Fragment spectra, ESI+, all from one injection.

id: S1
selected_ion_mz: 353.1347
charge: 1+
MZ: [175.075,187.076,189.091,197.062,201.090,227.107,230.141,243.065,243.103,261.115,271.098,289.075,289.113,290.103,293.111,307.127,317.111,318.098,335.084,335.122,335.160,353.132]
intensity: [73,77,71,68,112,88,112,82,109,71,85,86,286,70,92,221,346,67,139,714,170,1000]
No annotation. Retention 146 s.

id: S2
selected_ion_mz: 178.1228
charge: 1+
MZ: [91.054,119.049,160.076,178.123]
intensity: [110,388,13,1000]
The ion is C11H16NO+. Retention 147 s.
Chance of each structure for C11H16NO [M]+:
  trimethyl(phenacyl)azanium, C[N+](C)(C)CC(=O)c1ccccc1, p=0.28
  (2-formylphenyl)methyl-trimethylazanium, C[N+](C)(C)Cc1ccccc1C=O, p=0.18
  [(E)-2-(4-hydroxyphenyl)ethenyl]-trimethylazanium, C[N+](C)(C)C=Cc1ccc(O)cc1, p=0.13
  trimethyl-(4-methylbenzoyl)azanium, Cc1ccc(C(=O)[N+](C)(C)C)cc1, p=0.05
  none of these, p=0.36
Annotated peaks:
  91.054: C7H7+ (loss of C4H9NO)
  119.049: C8H7O+ (loss of C3H9N)
  178.123: C11H16NO+ precursor

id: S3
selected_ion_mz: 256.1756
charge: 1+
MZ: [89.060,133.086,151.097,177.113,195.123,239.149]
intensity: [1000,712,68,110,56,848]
[M+NH4]+ of C10H22O6: pentaethylene glycol, OCCOCCOCCOCCOCCO. Class: Organooxygen compounds. Retention 149 s.
Chance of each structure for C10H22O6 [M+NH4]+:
  pentaethylene glycol, OCCOCCOCCOCCOCCO, p=0.91
  none of these, p=0.09
Annotated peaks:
  89.060: C4H9O2+
  133.086: C6H13O3+
  151.097: C6H15O4+
  177.113: C8H17O4+ (loss of C2H9NO2)
  195.123: C8H19O5+ (loss of C2H7NO)
  239.149: C10H23O6+ (loss of NH3)

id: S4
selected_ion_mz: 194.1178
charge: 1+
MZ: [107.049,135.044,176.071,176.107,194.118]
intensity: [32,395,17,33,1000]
The ion is C11H16NO2+. Retention 149 s.
Annotated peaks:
  107.049: C7H7O+ (loss of C4H9NO)
  135.044: C8H7O2+ (loss of C3H9N)
  176.107: C11H14NO+ (loss of H2O)
  194.118: C11H16NO2+ precursor

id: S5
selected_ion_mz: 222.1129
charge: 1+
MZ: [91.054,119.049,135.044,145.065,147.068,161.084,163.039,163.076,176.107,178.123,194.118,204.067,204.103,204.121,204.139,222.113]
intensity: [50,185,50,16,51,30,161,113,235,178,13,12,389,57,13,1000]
Likely formula C12H15NO3 ([M+H]+, ion C12H16NO3+). Retention 151 s.
Annotated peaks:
  91.054: C7H7+
  119.049: C8H7O+
  135.044: C8H7O2+ (loss of C4H9NO)
  145.065: C10H9O+ (loss of C2H7NO2)
  147.068: C9H9NO+•
  163.039: C9H7O3+ (loss of C3H9N)
  163.076: C10H11O2+ (loss of C2H5NO)
  176.107: C11H14NO+ (loss of CH2O2)
  178.123: C11H16NO+ (loss of CO2)
  204.103: C12H14NO2+ (loss of H2O)
  222.113: C12H16NO3+ precursor

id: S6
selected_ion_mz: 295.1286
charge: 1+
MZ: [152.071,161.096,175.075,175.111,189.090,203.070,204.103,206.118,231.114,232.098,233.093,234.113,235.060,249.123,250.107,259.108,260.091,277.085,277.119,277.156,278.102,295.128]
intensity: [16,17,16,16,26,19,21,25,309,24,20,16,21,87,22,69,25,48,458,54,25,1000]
The ion is C14H19N2O5+. Retention 151 s.
Annotated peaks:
  203.070: C12H11O3+ (loss of C2H8N2O2)
  204.103: C12H14NO2+ (loss of C2H5NO3)
  206.118: C12H16NO2+ (loss of C2H3NO3)
  231.114: C13H15N2O2+ (loss of CH2O2 + H2O)
  232.098: C13H14NO3+ (loss of CH5NO2)
  233.093: C12H13N2O3+ (loss of C2H6O2)
  235.060: C12H11O5+ (loss of C2H8N2)
  249.123: C13H17N2O3+ (loss of CH2O2)
  250.107: C13H16NO4+ (loss of CH3NO)
  259.108: C14H15N2O3+ (loss of 2 H2O)
  277.119: C14H17N2O4+ (loss of H2O)
  278.102: C14H16NO5+ (loss of NH3)
  295.128: C14H19N2O5+ precursor

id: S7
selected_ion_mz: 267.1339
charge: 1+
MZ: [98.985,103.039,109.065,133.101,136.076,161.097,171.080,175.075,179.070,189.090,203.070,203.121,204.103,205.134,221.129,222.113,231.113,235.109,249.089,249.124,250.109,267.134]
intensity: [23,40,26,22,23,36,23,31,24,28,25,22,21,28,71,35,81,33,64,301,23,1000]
Best ion formula, uncertain: C13H19N2O4+. Retention 152 s.
Annotated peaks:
  103.039: C4H7O3+
  109.065: C7H9O+
  133.101: C10H13+
  136.076: C8H10NO+
  161.097: C11H13O+
  171.080: C12H11O+ (loss of CH8N2O3)
  175.075: C11H11O2+ (loss of C2H8N2O2)
  179.070: C10H11O3+ (loss of C3H8N2O)
  203.070: C12H11O3+ (loss of CH8N2O)
  204.103: C12H14NO2+ (loss of CH5NO2)
  205.134: C12H17N2O+ (loss of CH2O3)
  221.129: C12H17N2O2+ (loss of CH2O2)
  222.113: C12H16NO3+ (loss of CH3NO)
  231.113: C13H15N2O2+ (loss of 2 H2O)
  235.109: C12H15N2O3+ (loss of CH4O)
  249.124: C13H17N2O3+ (loss of H2O)
  250.109: C13H16NO4+ (loss of NH3)
  267.134: C13H19N2O4+ precursor

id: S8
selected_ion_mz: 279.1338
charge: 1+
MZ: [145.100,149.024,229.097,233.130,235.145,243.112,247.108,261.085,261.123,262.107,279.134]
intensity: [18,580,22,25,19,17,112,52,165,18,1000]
The ion is C14H19N2O4+. Retention 153 s.
Annotated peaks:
  149.024: C8H5O3+
  233.130: C13H17N2O2+ (loss of CH2O2)
  247.108: C13H15N2O3+ (loss of CH4O)
  261.123: C14H17N2O3+ (loss of H2O)
  279.134: C14H19N2O4+ precursor

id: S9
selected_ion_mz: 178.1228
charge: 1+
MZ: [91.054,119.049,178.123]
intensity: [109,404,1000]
The ion is C11H16NO+. Retention 153 s.
Chance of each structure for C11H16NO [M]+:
  trimethyl(phenacyl)azanium, C[N+](C)(C)CC(=O)c1ccccc1, p=0.28
  (2-formylphenyl)methyl-trimethylazanium, C[N+](C)(C)Cc1ccccc1C=O, p=0.18
  [(E)-2-(4-hydroxyphenyl)ethenyl]-trimethylazanium, C[N+](C)(C)C=Cc1ccc(O)cc1, p=0.13
  trimethyl-(4-methylbenzoyl)azanium, Cc1ccc(C(=O)[N+](C)(C)C)cc1, p=0.05
  none of these, p=0.36
Annotated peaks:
  91.054: C7H7+ (loss of C4H9NO)
  119.049: C8H7O+ (loss of C3H9N)
  178.123: C11H16NO+ precursor

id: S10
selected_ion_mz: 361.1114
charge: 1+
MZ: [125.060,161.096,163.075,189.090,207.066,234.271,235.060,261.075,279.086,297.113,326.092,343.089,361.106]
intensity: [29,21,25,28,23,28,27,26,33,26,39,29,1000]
No annotation. Retention 157 s.

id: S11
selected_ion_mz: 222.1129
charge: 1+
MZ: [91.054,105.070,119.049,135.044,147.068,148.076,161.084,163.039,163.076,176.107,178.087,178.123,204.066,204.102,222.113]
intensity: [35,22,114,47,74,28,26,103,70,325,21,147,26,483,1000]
Likely formula C12H15NO3 ([M+H]+, ion C12H16NO3+). Retention 157 s.
Annotated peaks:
  91.054: C7H7+
  105.070: C8H9+
  119.049: C8H7O+
  135.044: C8H7O2+ (loss of C4H9NO)
  147.068: C9H9NO+•
  148.076: C9H10NO+ (loss of C3H6O2)
  163.039: C9H7O3+ (loss of C3H9N)
  163.076: C10H11O2+ (loss of C2H5NO)
  176.107: C11H14NO+ (loss of CH2O2)
  178.087: C10H12NO2+ (loss of C2H4O)
  178.123: C11H16NO+ (loss of CO2)
  204.102: C12H14NO2+ (loss of H2O)
  222.113: C12H16NO3+ precursor

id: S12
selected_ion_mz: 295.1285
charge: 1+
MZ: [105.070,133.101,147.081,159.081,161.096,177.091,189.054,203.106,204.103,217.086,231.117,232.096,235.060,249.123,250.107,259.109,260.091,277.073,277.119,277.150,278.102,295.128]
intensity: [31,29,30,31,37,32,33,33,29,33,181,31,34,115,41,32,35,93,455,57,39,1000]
The ion is C14H19N2O5+. Retention 158 s.
Annotated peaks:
  105.070: C8H9+
  133.101: C10H13+
  147.081: C10H11O+
  159.081: C11H11O+
  161.096: C11H13O+
  177.091: C11H13O2+
  189.054: C11H9O3+
  203.106: C13H15O2+ (loss of CH4N2O3)
  204.103: C12H14NO2+ (loss of C2H5NO3)
  217.086: C13H13O3+ (loss of CH6N2O2)
  232.096: C13H14NO3+ (loss of CH5NO2)
  235.060: C12H11O5+ (loss of C2H8N2)
  249.123: C13H17N2O3+ (loss of CH2O2)
  250.107: C13H16NO4+ (loss of CH3NO)
  259.109: C14H15N2O3+ (loss of 2 H2O)
  260.091: C14H14NO4+ (loss of H2O + NH3)
  277.119: C14H17N2O4+ (loss of H2O)
  278.102: C14H16NO5+ (loss of NH3)
  295.128: C14H19N2O5+ precursor

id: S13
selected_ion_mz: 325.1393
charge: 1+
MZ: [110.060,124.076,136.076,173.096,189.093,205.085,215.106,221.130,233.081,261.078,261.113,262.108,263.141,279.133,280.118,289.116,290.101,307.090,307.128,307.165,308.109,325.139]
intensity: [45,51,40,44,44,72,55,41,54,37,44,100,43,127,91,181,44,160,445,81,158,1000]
The ion is C15H21N2O6+. Retention 158 s.
Annotated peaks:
  110.060: C6H8NO+
  124.076: C7H10NO+
  136.076: C8H10NO+
  173.096: C12H13O+
  215.106: C14H15O2+
  233.081: C13H13O4+ (loss of C2H8N2O2)
  262.108: C14H16NO4+ (loss of CH5NO2)
  263.141: C14H19N2O3+ (loss of CH2O3)
  280.118: C14H18NO5+ (loss of CH3NO)
  307.128: C15H19N2O5+ (loss of H2O)
  325.139: C15H21N2O6+ precursor

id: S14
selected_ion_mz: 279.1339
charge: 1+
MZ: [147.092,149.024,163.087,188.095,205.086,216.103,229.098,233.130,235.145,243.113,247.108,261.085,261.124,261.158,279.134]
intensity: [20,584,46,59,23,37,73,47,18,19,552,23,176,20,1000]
The ion is C14H19N2O4+. Retention 159 s.
Annotated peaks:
  149.024: C8H5O3+
  163.087: C9H11N2O+
  188.095: C11H12N2O+•
  229.098: C13H13N2O2+ (loss of CH6O2)
  247.108: C13H15N2O3+ (loss of CH4O)
  261.124: C14H17N2O3+ (loss of H2O)
  279.134: C14H19N2O4+ precursor

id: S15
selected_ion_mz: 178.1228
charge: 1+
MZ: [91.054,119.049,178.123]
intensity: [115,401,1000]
The ion is C11H16NO+. Retention 159 s.
Chance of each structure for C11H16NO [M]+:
  trimethyl(phenacyl)azanium, C[N+](C)(C)CC(=O)c1ccccc1, p=0.28
  (2-formylphenyl)methyl-trimethylazanium, C[N+](C)(C)Cc1ccccc1C=O, p=0.18
  [(E)-2-(4-hydroxyphenyl)ethenyl]-trimethylazanium, C[N+](C)(C)C=Cc1ccc(O)cc1, p=0.13
  trimethyl-(4-methylbenzoyl)azanium, Cc1ccc(C(=O)[N+](C)(C)C)cc1, p=0.05
  none of these, p=0.36
Annotated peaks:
  91.054: C7H7+ (loss of C4H9NO)
  119.049: C8H7O+ (loss of C3H9N)
  178.123: C11H16NO+ precursor

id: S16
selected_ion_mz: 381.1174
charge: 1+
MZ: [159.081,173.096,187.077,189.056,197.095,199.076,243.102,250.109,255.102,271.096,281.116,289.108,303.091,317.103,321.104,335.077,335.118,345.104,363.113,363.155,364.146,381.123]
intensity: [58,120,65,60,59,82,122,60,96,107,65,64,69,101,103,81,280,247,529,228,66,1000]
Unknown. Retention 161 s.

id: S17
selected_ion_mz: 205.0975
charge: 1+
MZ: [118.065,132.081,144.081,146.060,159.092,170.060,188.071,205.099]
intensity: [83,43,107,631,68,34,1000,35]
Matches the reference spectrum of Tryptophan. Formula C11H12N2O2, ion [M+H]+, structure NC(Cc1c[nH]c2ccccc12)C(=O)O. Ambiguous: O=C(O)CNCc1c[nH]c2ccccc12 fits too. (Indoles and derivatives). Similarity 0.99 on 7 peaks. Retention 162 s.
Annotated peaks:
  118.065: C8H8N+ (loss of C3H5NO2)
  132.081: C9H10N+ (loss of C2H3NO2)
  144.081: C10H10N+ (loss of CH3NO2)
  146.060: C9H8NO+ (loss of C2H5NO)
  159.092: C10H11N2+ (loss of CH2O2)
  170.060: C11H8NO+ (loss of H2O + NH3)
  188.071: C11H10NO2+ (loss of NH3)
  205.099: C11H13N2O2+ precursor

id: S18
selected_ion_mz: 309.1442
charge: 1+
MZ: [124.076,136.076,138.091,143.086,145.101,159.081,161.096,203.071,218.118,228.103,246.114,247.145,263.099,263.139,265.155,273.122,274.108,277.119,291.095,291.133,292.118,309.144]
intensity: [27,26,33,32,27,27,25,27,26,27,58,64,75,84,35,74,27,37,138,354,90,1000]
The ion is C15H21N2O5+. Retention 163 s.
Annotated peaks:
  124.076: C7H10NO+
  136.076: C8H10NO+
  138.091: C8H12NO+
  143.086: C11H11+
  145.101: C11H13+
  159.081: C11H11O+
  161.096: C11H13O+
  203.071: C12H11O3+
  218.118: C13H16NO2+ (loss of C2H5NO3)
  228.103: C14H14NO2+ (loss of CH7NO3)
  246.114: C14H16NO3+ (loss of CH5NO2)
  247.145: C14H19N2O2+ (loss of CH2O3)
  263.139: C14H19N2O3+ (loss of CH2O2)
  265.155: C14H21N2O3+ (loss of CO2)
  274.108: C15H16NO4+ (loss of H2O + NH3)
  277.119: C14H17N2O4+ (loss of CH4O)
  291.133: C15H19N2O4+ (loss of H2O)
  292.118: C15H18NO5+ (loss of NH3)
  309.144: C15H21N2O5+ precursor

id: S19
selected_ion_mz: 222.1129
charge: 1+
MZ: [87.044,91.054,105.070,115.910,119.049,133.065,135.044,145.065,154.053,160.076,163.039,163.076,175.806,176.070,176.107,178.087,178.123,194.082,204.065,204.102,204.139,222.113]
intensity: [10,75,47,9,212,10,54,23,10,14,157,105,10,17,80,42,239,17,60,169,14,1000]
The ion is C12H16NO3+. Retention 164 s.
Annotated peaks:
  87.044: C4H7O2+
  91.054: C7H7+
  105.070: C8H9+
  119.049: C8H7O+
  133.065: C9H9O+ (loss of C3H7NO2)
  135.044: C8H7O2+ (loss of C4H9NO)
  145.065: C10H9O+ (loss of C2H7NO2)
  160.076: C10H10NO+ (loss of C2H6O2)
  163.039: C9H7O3+ (loss of C3H9N)
  163.076: C10H11O2+ (loss of C2H5NO)
  176.107: C11H14NO+ (loss of CH2O2)
  178.087: C10H12NO2+ (loss of C2H4O)
  178.123: C11H16NO+ (loss of CO2)
  194.082: C10H12NO3+ (loss of C2H4)
  204.102: C12H14NO2+ (loss of H2O)
  222.113: C12H16NO3+ precursor

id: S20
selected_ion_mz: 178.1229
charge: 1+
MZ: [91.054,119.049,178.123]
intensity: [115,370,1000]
The ion is C11H16NO+. Retention 165 s.
Chance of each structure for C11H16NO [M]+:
  trimethyl(phenacyl)azanium, C[N+](C)(C)CC(=O)c1ccccc1, p=0.28
  (2-formylphenyl)methyl-trimethylazanium, C[N+](C)(C)Cc1ccccc1C=O, p=0.18
  [(E)-2-(4-hydroxyphenyl)ethenyl]-trimethylazanium, C[N+](C)(C)C=Cc1ccc(O)cc1, p=0.13
  trimethyl-(4-methylbenzoyl)azanium, Cc1ccc(C(=O)[N+](C)(C)C)cc1, p=0.05
  none of these, p=0.36
Annotated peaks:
  91.054: C7H7+ (loss of C4H9NO)
  119.049: C8H7O+ (loss of C3H9N)
  178.123: C11H16NO+ precursor

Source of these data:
Source given for the study: environmental samples
Acquired on: Q-Exactive
Preparation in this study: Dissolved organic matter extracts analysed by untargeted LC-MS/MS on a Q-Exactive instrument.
This injection: method: Q-Exactive LC-MS/MS; material: seawater dissolved organic matter extract
Title: DOM Scripps Pier - 02162016
Tags: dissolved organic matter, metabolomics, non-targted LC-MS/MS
